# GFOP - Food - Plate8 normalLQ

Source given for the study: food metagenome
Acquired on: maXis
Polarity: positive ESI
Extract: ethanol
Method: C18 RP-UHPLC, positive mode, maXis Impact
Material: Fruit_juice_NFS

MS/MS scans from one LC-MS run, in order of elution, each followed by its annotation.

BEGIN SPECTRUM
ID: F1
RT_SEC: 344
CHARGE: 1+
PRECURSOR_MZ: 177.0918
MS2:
91.0557: 2335
115.0548: 7603 C9H7+ loss of C2H6O2
116.0607: 1290
117.0708: 10000 C9H9+ loss of C2H4O2
118.0733: 615
122.0373: 573
136.0524: 444
137.0607: 2175 C8H9O2+ loss of C3H4
145.0657: 7432 C10H9O+ loss of CH4O
146.0700: 560
147.0457: 741
155.0614: 943
162.0683: 406
164.0465: 730
177.0919: 1438 C11H13O2+ precursor
END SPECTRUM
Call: The ion is C11H13O2+. (p = 1.00).
Possible structures for C11H12O2 [M+H]+ (probability): 4-buta-1,3-dienyl-2-methoxyphenol, C=CC=Cc1ccc(O)c(OC)c1 (11%); something else (89%)

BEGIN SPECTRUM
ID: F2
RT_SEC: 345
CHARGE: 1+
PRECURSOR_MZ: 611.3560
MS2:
137.0604: 760 C8H9O2+
314.1647: 1371
314.6663: 609
317.1732: 10000 C17H26NaO4+
318.1765: 1869
END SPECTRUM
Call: The ion is C34H52NaO8+. (p = 1.00)

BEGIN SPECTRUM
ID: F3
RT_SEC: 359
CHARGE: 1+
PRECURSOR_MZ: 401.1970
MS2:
131.0501: 1600 C9H7O+
137.0602: 10000 C8H9O2+
138.0644: 670
163.0751: 3188 C10H11O2+
164.0784: 514
177.0906: 439
217.1248: 660
END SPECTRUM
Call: The ion is C23H29O6+. (p = 1.00).
Possible structures for C23H30O7 [M+H-H2O]+ (probability): COc1cc(CCC(O)CC(CCc2ccc(O)c(OC)c2)OC(C)=O)ccc1O (15%); something else (85%)

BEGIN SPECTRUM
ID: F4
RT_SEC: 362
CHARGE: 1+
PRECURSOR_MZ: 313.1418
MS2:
102.0923: 536
131.0494: 726 C9H7O+
133.0638: 631 C7H10NaO+
137.0591: 2148
138.0635: 540
145.0519: 503
149.0616: 932
151.0763: 1415 C9H11O2+
159.0459: 977
177.0894: 714 C9H14NaO2+
187.0381: 10000 C9H8NaO3+
213.0933: 474
223.0783: 635
241.0862: 1843
259.0952: 1595 C13H16NaO4+ loss of C4H6
END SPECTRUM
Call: Likely formula C17H22O4 ([M+Na]+, ion C17H22NaO4+). This ion alone may not settle the call. (p = 0.91)

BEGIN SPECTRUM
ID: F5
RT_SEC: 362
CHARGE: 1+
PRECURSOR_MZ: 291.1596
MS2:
117.0339: 2155 C8H5O+
137.0611: 1132 C8H9O2+
145.0288: 9746 C9H5O2+
146.0323: 976
149.0601: 2362 C9H9O2+
177.0552: 10000 C10H9O3+
178.0591: 812
END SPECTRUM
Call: Likely formula C17H22O4 ([M+H]+, ion C17H23O4+). (p = 0.97).
Possible structures for C17H22O4 [M+H]+ (probability): [6]-Dehydrogingerdione, CCCCCC(=O)CC(=O)C=Cc1ccc(O)c(OC)c1 (33%); something else (67%)

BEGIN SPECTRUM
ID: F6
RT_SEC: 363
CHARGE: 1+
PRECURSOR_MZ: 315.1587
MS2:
131.0505: 637 C9H7O+
159.0446: 857 C10H7O2+
187.0397: 10000 C11H7O3+
188.0435: 1235
199.0396: 409 C12H7O3+
223.0764: 718
241.0856: 1906 C15H13O3+ loss of C4H10O
259.0968: 1624 C15H15O4+ (piece *Cc1c2c(cc3ccc(=O)oc13)CC(C(C)(C)O)O2)
315.1601: 915 C19H23O4+ precursor
END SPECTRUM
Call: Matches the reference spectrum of 2-(2-hydroxypropan-2-yl)-9-(3-methylbut-2-enyl)-2,3-dihydrofuro[3,2-g]chromen-7-one. Formula C19H22O4, ion [M+H]+, structure CC(C)=CCc1c2c(cc3ccc(=O)oc13)CC(C(C)(C)O)O2.

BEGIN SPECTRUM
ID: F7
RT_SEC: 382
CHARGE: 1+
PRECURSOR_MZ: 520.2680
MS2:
88.0410: 649
95.0876: 477
98.9855: 894 H4O4P+
109.1020: 601 C8H13+
133.1041: 491
135.1173: 500 C10H15+
155.0103: 873 C3H8O5P+
173.0214: 2090 C3H10O6P+
261.2222: 1631 C18H29O+
335.2585: 10000 C21H35O3+
336.2631: 2598
348.2526: 1431
END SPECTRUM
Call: The ion is C24H43NO9P+. (p = 0.99)

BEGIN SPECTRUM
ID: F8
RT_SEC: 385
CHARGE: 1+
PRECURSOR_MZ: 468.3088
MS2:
86.0992: 440
104.1084: 2969 C5H14NO+
125.0015: 1464
184.0743: 10000 C5H15NO4P+
185.0793: 693
258.1096: 444
285.2410: 842
468.3104: 1804 C22H47NO7P+ precursor
END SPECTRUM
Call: [M+H]+ of LPC 14:0, C22H46NO7P (rule-based lipid annotation). The spectrum gives chain length, not branching or attachment site.
